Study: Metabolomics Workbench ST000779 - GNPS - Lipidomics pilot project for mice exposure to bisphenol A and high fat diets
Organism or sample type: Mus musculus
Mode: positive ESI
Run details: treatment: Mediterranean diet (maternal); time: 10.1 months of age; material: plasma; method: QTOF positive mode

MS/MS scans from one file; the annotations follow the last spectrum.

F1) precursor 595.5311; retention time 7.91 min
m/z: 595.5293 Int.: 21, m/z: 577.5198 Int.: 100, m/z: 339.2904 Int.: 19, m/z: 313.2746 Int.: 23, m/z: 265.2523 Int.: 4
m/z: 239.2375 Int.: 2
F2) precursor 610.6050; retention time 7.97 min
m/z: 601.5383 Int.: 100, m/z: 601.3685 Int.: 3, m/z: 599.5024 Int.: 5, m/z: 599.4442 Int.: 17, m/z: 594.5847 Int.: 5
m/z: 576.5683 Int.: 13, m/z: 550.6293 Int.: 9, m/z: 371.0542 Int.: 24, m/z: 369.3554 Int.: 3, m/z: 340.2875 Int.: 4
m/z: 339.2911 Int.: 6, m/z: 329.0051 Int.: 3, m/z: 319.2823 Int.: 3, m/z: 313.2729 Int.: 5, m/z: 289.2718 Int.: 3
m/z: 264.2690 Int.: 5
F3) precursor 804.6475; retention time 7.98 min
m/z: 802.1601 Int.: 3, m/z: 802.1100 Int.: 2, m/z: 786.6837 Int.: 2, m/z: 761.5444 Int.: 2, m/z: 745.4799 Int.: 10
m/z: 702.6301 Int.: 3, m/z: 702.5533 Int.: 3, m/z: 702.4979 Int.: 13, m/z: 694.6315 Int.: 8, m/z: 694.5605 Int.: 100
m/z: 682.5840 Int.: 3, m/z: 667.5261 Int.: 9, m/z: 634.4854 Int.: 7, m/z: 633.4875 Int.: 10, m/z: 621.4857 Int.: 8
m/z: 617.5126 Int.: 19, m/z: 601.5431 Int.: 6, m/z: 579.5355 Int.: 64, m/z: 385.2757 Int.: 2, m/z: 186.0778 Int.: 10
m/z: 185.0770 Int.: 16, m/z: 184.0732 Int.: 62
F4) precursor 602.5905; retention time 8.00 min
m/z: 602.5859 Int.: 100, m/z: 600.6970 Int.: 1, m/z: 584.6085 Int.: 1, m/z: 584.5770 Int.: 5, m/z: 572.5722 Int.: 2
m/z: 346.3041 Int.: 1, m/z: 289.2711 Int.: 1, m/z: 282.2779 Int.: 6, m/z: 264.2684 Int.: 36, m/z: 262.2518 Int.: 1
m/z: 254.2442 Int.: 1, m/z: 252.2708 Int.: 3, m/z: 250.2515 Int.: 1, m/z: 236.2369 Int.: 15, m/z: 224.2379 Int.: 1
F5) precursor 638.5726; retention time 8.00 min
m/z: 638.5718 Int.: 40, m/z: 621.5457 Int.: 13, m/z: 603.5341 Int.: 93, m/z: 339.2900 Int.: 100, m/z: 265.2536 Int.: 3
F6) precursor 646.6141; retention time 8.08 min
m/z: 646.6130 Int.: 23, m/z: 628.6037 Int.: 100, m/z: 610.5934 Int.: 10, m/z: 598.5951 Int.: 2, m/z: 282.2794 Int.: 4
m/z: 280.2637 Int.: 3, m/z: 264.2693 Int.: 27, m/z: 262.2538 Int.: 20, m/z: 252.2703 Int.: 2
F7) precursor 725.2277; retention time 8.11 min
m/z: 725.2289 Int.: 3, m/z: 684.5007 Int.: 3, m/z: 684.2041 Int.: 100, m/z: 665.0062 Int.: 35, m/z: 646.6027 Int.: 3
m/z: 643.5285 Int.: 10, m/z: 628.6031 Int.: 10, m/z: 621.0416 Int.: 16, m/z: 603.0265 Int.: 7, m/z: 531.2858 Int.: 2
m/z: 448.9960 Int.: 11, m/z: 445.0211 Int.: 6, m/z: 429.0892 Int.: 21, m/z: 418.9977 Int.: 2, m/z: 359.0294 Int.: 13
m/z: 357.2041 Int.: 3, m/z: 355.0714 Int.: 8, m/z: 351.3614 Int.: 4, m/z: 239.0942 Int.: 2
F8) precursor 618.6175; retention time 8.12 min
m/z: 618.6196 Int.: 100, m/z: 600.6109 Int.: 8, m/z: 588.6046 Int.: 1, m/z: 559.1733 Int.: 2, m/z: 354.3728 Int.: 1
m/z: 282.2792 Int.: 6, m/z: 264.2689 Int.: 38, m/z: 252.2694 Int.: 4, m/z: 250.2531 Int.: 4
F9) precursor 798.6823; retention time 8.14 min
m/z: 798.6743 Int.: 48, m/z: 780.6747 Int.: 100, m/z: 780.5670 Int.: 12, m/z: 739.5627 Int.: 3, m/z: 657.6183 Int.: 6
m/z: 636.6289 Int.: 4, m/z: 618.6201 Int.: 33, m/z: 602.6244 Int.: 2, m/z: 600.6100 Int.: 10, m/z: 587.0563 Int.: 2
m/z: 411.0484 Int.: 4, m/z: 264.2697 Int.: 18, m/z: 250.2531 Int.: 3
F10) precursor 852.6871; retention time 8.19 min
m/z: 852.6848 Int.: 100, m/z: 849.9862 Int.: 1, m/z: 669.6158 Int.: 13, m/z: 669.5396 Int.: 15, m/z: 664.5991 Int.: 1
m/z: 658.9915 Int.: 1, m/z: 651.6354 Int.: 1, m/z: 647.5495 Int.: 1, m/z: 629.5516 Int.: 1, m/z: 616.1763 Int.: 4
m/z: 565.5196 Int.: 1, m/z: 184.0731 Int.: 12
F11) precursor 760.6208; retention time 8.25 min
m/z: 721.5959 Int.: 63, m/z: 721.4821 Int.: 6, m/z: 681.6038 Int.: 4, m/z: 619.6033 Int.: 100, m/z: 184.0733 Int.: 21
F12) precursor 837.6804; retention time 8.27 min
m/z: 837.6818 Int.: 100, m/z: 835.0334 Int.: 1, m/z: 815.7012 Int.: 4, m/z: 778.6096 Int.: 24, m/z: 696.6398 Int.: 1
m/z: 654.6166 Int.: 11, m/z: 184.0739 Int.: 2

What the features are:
F1 (595.5311): The ion is C37H71O5+. Likely class: Glycerolipids.
Peak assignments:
265.2523 C18H33O+
313.2746 C19H37O3+
339.2904 C21H39O3+
577.5198 C37H69O4+ (loss of H2O)
595.5293 C37H71O5+ (precursor)
F2 (610.6050): Unassigned.
F3 (804.6475): [M+H]+ of PC 37:0, C45H90NO8P (rule-based lipid annotation).
Peak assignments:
184.0732 C5H15NO4P+
579.5355 C37H71O4+
621.4857 C34H70O7P+
633.4875 C35H70O7P+
634.4854 C34H69NO7P+
667.5261 C36H76O8P+
F4 (602.5905): Lipid: Cer 40:2;O2 (C40H77NO3, [M+H-H2O]+).
Peak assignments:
236.2369 C16H30N+
252.2708 C17H34N+
264.2684 C18H34N+
282.2779 C18H36NO+
584.5770 C40H74NO+ (loss of H2O)
602.5859 C40H76NO2+ (precursor)
F5 (638.5726): Head-group and chain ions give diacylglycerol: DG 18:1_18:1, C39H72O5, [M+NH4]+. Double-bond positions are not determined.
Peak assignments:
339.2900 C21H39O3+
603.5341 C39H71O4+ (loss of H2O + NH3)
621.5457 C39H73O5+ (loss of NH3)
638.5718 C39H76NO5+ (precursor)
F6 (646.6141): The ion is C42H80NO3+. Likely class: Sphingolipids. (p = 0.99).
Peak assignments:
262.2538 C18H32N+
264.2693 C18H34N+
610.5934 C42H76NO+ (loss of 2 H2O)
628.6037 C42H78NO2+ (loss of H2O)
646.6130 C42H80NO3+ (precursor)
F7 (725.2277): No annotation.
F8 (618.6175): The ion is C41H80NO2+. Likely class: Sphingolipids. (p = 1.00) May be an in-source fragment of F9.
Peak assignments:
250.2531 C17H32N+
252.2694 C17H34N+
264.2689 C18H34N+
282.2792 C18H36NO+
600.6109 C41H78NO+ (loss of H2O)
618.6196 C41H80NO2+ (precursor)
F9 (798.6823): Ion C47H92NO8+, likely [M+H]+ of C47H91NO8; structure open. Likely class: Sphingolipids. (p = 0.99).
Peak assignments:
264.2697 C18H34N+
600.6100 C41H78NO+
618.6201 C41H80NO2+
636.6289 C41H82NO3+
657.6183 C44H81O3+
780.6747 C47H90NO7+ (loss of H2O)
798.6743 C47H92NO8+ (precursor)
F10 (852.6871): Lipid: PC O-42:4 (C50H94NO7P, [M+H]+). Sum composition; the individual chains are not resolved.
Peak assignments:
184.0731 C5H15NO4P+
565.5196 C36H69O4+
629.5516 C41H73O4+
664.5991 C38H83NO5P+
669.6158 C45H81O3+
852.6848 C50H95NO7P+ (precursor)
F11 (760.6208): The ion is C43H87NO7P+. Likely class: Glycerophospholipids.
Peak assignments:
184.0733 C5H15NO4P+
619.6033 C41H79O3+
F12 (837.6804): [M+Na]+ of SM 42:1;O2, C47H95N2O6P.
Peak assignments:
778.6096 C44H86NNaO6P+ (loss of C3H9N)
837.6818 C47H95N2NaO6P+ (precursor)
